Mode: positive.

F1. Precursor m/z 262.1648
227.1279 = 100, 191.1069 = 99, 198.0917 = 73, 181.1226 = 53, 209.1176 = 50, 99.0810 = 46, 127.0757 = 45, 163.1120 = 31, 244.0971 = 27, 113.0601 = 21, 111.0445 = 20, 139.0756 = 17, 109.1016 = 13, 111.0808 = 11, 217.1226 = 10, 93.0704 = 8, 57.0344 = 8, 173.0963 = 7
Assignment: Ion C12H24NO5+, likely [M+NH4]+ of C12H20O5; structure open. Confidence 0.94. RT = 689 s

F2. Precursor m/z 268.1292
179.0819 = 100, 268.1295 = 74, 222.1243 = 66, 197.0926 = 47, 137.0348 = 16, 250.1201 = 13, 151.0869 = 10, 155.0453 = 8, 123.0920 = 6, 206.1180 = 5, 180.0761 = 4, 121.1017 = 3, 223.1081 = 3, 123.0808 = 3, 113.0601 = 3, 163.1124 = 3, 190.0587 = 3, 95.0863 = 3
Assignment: Ion C12H18N3O4+, likely [M+H]+ of C12H17N3O4; structure open. Confidence 0.77. RT = 689 s

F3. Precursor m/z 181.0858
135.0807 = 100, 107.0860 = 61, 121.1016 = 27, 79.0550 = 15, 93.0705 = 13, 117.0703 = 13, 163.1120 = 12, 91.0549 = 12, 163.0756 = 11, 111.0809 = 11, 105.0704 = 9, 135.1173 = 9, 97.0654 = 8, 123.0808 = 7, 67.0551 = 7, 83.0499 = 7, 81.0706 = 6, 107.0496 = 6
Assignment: Level 3: related to the [M+H]+ ion of 2-(hydroxymethyl)benzoic acid, O=C(O)c1ccccc1CO, with +C2H4 (+28.0313 Da). 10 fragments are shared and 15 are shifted. Ion C10H13O3+, neutral C10H12O3. The formula is firmer than the structure. RT = 690 s

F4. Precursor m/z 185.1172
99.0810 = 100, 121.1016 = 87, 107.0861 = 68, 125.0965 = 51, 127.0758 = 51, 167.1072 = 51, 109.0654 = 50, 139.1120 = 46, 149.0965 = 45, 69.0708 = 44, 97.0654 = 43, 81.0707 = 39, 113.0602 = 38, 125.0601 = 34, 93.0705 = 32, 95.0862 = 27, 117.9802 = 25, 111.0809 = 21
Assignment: Ion C10H17O3+, likely [M+H]+ of C10H16O3; structure open. Confidence 0.71. RT = 690 s

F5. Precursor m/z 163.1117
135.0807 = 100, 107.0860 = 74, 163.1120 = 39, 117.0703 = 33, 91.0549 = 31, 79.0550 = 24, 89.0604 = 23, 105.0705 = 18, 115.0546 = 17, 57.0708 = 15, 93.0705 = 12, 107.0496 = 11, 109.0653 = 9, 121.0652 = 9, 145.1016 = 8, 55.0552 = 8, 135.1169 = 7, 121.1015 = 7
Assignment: Ion formula C11H15O+; adduct and structure open. Confidence 0.99. Possibly an in-source product of F1. RT = 690 s

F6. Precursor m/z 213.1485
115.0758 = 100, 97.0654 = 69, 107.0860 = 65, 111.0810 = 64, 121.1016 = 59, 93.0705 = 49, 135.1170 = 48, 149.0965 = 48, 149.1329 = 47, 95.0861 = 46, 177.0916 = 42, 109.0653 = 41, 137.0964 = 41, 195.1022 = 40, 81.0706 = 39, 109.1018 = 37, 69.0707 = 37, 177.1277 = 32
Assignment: Ion C12H21O3+, likely [M+H]+ of C12H20O3; structure open. Confidence 0.89. RT = 691 s

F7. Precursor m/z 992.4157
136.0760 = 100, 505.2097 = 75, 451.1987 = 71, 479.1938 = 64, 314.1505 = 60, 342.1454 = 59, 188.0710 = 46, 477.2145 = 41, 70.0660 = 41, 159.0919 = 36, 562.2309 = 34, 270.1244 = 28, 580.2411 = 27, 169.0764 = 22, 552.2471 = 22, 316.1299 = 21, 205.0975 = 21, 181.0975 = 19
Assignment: [M+H]+ of C50H57N9O13. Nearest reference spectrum Legumenin, CC(C)C1NC(=O)C2NC(=O)C(Cc3ccc(O)cc3)NC(=O)C3CCCN3C(=O)C3CC(Oc4ccc(cc4)CC(NC1=O)C(=O)NC(C(C)O)C(=O)NC(C(=O)O)Cc1cn2c2ccccc12)C(=O)N3; the fit is partial, so an isomer is as likely. RT = 691 s

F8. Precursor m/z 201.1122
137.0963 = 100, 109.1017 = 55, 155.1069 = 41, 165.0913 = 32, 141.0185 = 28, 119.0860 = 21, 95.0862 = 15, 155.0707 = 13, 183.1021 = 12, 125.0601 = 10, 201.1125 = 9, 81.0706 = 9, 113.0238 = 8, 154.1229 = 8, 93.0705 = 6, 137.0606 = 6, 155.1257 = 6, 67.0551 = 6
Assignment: Ion formula C10H17O4+; adduct and structure open. Confidence 1.00. RT = 692 s

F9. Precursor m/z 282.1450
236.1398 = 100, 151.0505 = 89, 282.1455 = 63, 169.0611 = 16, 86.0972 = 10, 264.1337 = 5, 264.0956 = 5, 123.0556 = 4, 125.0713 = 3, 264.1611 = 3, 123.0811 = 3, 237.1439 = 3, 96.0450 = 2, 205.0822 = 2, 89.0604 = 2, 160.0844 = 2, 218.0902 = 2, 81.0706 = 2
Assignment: Ion C13H20N3O4+, likely [M+H]+ of C13H19N3O4; structure open. Confidence 0.96. RT = 693 s.
Candidates for C13H19N3O4 [M+H]+, with the chance of each: 0.12 CCC(C)C(NC(=O)c1cc(N)cc(N)c1O)C(=O)O (in silico); 0.88 something else

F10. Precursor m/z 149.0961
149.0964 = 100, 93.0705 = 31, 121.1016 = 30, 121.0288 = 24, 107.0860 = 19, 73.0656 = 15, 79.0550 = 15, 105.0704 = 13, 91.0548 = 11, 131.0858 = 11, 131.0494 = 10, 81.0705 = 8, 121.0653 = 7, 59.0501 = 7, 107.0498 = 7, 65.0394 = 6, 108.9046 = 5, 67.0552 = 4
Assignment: Ion formula C10H13O+; adduct and structure open. Confidence 1.00. RT = 693 s.
Candidates for C10H14O2 [M+H-H2O]+, with the chance of each: 0.46 Perillic acid, C=C(C)C1CC=C(C(=O)O)CC1; 0.54 something else

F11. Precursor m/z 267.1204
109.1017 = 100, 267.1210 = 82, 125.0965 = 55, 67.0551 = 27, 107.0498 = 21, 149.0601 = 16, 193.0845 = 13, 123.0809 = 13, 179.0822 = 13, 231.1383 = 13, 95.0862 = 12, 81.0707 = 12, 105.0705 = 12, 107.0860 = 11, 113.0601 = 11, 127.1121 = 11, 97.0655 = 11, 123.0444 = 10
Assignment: Ion formula C12H20NaO5+; adduct and structure open. This ion alone may not settle the call. Confidence 0.93. RT = 693 s

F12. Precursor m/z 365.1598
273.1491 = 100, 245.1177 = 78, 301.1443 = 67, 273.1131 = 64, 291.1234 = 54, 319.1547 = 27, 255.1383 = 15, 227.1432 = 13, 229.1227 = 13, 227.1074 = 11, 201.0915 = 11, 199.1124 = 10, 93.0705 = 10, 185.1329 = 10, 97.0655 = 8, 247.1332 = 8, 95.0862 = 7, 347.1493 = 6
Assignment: Ion C19H25O7+, likely [M+H]+ of C19H24O7; structure open. Confidence 0.87. RT = 694 s

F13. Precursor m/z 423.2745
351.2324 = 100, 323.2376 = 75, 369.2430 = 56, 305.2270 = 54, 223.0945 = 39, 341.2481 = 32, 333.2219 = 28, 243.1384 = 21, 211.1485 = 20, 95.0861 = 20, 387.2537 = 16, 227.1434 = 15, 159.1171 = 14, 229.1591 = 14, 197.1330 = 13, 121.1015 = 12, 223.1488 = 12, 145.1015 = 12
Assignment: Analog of 3a-7,12-diketo-cholanic-acid (CC(CCC(=O)O)C1CCC2C3C(=O)CC4CC(O)CCC4(C)C3CC(=O)C12C); mass difference +18.0106, +H2O. (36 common, 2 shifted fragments) That gives C24H39O6+. Suggests water added: a hydrated form, or a less dehydrated ion of the same compound. The formula is firmer than the structure. RT = 694 s

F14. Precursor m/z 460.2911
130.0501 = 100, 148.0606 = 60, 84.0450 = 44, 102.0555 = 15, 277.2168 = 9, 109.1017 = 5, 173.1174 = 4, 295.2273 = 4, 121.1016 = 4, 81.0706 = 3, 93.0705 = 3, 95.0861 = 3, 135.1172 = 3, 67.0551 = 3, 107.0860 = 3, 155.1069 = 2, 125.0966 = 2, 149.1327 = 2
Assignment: Ion C23H42NO8+, likely [M+H]+ of C23H41NO8; structure open. Confidence 0.95. RT = 694 s

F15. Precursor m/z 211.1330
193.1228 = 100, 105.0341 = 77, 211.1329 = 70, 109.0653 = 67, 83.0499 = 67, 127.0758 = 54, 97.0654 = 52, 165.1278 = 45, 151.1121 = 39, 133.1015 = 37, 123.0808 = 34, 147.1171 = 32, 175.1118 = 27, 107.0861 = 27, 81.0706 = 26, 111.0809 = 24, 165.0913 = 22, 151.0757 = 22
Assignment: Ion C12H19O3+, likely [M+H]+ of C12H18O3; structure open. Confidence 0.74. RT = 695 s

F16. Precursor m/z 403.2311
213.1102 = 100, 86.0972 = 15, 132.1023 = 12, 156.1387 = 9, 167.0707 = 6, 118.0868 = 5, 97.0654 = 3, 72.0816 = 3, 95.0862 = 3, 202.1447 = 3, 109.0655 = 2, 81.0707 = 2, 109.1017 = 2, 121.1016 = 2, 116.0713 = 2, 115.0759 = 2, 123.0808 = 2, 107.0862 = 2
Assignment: No annotation. RT = 696 s

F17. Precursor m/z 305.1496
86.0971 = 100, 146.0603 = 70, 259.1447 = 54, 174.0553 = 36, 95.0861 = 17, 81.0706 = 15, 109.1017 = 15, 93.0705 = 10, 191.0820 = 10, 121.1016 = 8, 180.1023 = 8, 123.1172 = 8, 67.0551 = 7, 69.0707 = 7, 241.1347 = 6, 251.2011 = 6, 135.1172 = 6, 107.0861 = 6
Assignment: Ion C16H21N2O4+, likely [M+H]+ of C16H20N2O4; structure open. Confidence 0.97. RT = 697 s.
Candidates for C16H20N2O4 [M+H]+, with the chance of each: 0.12 CCC(C)C(NC(=O)CC1C(=O)Nc2ccccc21)C(=O)O (in silico); 0.88 something else

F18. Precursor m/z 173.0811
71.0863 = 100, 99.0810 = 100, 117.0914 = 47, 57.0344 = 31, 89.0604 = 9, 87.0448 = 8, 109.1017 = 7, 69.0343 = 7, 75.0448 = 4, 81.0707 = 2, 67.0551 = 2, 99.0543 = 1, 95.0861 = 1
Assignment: Ion formula C8H13O4+; adduct and structure open. Possibly formed in the source. Confidence 0.99. RT = 697 s

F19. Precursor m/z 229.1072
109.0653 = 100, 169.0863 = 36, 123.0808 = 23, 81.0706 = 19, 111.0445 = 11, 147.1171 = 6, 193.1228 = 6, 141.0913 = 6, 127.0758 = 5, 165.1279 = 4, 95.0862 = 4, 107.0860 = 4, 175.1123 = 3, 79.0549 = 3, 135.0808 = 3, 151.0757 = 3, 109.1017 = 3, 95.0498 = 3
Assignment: Ion C11H17O5+, likely [M+H]+ of C11H16O5; structure open. Confidence 0.95. RT = 697 s

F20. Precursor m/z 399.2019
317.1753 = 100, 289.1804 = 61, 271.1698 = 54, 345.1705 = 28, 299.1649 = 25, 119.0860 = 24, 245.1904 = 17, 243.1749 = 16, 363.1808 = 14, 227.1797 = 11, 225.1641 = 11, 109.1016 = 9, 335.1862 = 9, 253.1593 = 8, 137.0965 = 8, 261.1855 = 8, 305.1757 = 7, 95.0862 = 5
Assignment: Ion C20H31O8+, likely [M+H]+ of C20H30O8; structure open. Confidence 0.99. RT = 697 s

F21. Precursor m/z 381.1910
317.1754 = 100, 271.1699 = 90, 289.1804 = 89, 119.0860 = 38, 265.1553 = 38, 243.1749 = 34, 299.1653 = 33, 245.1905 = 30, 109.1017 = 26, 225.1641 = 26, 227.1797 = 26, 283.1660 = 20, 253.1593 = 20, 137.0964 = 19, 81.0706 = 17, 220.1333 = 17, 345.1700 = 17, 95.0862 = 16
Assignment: Ion C20H29O7+, likely [M+H]+ of C20H28O7; structure open. Confidence 0.82. RT = 697 s

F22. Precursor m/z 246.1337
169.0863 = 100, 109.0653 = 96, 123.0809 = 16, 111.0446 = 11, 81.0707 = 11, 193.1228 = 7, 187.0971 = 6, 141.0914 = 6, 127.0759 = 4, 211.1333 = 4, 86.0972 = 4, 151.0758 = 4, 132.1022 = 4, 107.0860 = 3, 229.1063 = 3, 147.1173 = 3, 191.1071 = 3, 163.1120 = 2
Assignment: Ion C11H20NO5+, likely [M+NH4]+ of C11H16O5; structure open. Confidence 0.97. RT = 698 s

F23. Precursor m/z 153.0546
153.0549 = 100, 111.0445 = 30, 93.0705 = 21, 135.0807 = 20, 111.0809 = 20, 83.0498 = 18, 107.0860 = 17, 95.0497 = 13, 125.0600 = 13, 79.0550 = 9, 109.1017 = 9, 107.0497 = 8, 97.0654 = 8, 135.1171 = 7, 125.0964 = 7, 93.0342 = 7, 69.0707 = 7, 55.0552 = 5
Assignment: Ion formula C8H9O3+; adduct and structure open. Confidence 1.00. RT = 698 s

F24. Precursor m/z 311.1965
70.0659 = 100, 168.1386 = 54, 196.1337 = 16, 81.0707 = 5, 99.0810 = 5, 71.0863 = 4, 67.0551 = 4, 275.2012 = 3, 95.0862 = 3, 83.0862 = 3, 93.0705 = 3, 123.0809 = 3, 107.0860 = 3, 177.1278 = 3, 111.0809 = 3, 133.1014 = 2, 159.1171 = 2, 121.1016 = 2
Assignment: Ion C16H27N2O4+, likely [M+H]+ of C16H26N2O4; structure open. Likely class: Carboxylic acids and derivatives. Confidence 0.96. RT = 699 s.
Candidates for C16H26N2O4 [M+H]+, with the chance of each: 0.16 CCCCCC(=O)N1CCCC1C(=O)N1CCCC1C(=O)O (in silico); 0.84 something else

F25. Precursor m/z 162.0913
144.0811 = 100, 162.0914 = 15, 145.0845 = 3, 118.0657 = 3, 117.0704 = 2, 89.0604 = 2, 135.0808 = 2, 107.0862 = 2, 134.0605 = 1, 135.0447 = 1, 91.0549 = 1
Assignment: Ion C10H12NO+, likely [M+H]+ of C10H11NO; structure open. Confidence 0.97. RT = 699 s.
Candidates for C10H11NO [M+H]+, with the chance of each: 0.32 Indole-3-ethanol, OCCc1c[nH]c2ccccc12; 0.03 2-(2H-isoindol-5-yl)ethanol, OCCc1ccc2c[nH]cc2c1; 0.65 something else

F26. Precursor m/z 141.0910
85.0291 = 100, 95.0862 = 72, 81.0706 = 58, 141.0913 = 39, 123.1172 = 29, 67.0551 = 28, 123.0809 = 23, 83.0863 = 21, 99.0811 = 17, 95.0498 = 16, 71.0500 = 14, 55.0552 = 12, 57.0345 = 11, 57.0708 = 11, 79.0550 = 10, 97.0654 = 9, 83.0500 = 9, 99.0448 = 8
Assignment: Ion C8H13O2+, likely [M+H]+ of C8H12O2; structure open. Confidence 0.81. RT = 699 s

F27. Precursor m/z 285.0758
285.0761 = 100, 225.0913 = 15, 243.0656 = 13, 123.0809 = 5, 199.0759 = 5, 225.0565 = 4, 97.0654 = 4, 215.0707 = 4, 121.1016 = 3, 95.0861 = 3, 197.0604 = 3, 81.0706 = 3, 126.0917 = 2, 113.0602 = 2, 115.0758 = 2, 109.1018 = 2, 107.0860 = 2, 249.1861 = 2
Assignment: Ion formula probably C16H13O5+. Confidence 0.78. RT = 700 s

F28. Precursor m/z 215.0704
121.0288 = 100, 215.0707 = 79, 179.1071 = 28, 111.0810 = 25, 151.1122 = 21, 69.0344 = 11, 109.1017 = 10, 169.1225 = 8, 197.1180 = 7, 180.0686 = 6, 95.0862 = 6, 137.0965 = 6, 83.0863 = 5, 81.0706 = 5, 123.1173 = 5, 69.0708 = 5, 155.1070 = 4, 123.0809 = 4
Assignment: Ion C13H11O3+, likely [M+H]+ of C13H10O3; structure open. Confidence 0.94. RT = 700 s.
Candidates for C13H10O3 [M+H]+, with the chance of each: 0.28 4,4'-Dihydroxybenzophenone, O=C(c1ccc(O)cc1)c1ccc(O)cc1; 0.04 2,4'-Dihydroxybenzophenone, O=C(c1ccc(O)cc1)c1ccccc1O; 0.68 something else

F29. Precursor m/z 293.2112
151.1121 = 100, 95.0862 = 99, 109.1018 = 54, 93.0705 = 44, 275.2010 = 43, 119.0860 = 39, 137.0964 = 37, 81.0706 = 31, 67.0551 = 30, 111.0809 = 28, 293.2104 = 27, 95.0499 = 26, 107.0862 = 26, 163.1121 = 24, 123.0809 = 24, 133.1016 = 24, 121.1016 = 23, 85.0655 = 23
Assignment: Ion formula C18H29O3+; adduct and structure open. Confidence 1.00. RT = 700 s

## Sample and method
Source: Mus musculus
Instrument: Q-Exactive
Preparation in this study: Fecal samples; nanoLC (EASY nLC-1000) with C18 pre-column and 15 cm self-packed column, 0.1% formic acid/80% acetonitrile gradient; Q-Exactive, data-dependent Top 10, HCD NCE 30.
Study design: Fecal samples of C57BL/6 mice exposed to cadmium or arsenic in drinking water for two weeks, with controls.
Sample metadata: material: feces; medium: drinking water; strain: C57BL/6; time: 2 weeks exposure; method: nanoLC Q-Exactive positive DDA
Title: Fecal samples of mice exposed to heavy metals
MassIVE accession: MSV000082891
